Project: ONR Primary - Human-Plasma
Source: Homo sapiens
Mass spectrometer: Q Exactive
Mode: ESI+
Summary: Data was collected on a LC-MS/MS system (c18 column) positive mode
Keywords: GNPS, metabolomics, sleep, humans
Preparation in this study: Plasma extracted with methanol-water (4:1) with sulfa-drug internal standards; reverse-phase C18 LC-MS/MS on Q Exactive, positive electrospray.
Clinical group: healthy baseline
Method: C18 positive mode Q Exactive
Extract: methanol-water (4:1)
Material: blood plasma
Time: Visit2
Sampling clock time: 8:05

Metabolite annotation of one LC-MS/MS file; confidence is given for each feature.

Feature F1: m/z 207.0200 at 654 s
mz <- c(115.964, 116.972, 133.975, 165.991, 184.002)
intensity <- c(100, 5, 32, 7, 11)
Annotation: Unassigned.

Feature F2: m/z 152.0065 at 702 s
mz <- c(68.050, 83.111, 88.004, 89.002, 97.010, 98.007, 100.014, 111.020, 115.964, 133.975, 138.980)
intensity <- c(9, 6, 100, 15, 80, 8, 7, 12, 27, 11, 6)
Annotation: Unknown.

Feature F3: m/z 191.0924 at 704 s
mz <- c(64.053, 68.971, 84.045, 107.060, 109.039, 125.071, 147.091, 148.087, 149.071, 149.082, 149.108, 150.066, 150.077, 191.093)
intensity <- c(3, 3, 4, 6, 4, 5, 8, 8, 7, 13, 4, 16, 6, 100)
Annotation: The ion is C9H11N4O+.
Annotated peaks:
84.045 C4H6NO+
107.060 C6H7N2+
109.039 C5H5N2O+
125.071 C6H9N2O+
148.087 C8H10N3+
149.071 C8H9N2O+
149.082 C7H9N4+
150.066 C7H8N3O+
191.093 C9H11N4O+ (precursor)

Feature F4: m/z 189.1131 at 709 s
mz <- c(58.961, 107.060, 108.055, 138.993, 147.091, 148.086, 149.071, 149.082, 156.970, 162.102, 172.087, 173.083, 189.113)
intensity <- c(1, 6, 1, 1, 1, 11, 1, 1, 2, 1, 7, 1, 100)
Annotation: The ion is C10H13N4+.
Annotated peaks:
107.060 C6H7N2+
108.055 C5H6N3+
147.091 C9H11N2+
148.086 C8H10N3+
149.082 C7H9N4+
162.102 C9H12N3+
172.087 C10H10N3+
173.083 C9H9N4+
189.113 C10H13N4+ (precursor)

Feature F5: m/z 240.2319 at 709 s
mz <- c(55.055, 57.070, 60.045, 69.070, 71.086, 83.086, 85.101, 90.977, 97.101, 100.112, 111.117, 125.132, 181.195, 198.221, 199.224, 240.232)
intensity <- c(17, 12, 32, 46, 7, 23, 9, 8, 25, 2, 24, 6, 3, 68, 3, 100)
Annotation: The ion is C15H30NO+.
Annotated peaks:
55.055 C4H7+
57.070 C4H9+
60.045 C2H6NO+
69.070 C5H9+
71.086 C5H11+
83.086 C6H11+
85.101 C6H13+
97.101 C7H13+
111.117 C8H15+
125.132 C9H17+
181.195 C13H25+
198.221 C13H28N+
240.232 C15H30NO+ (precursor)
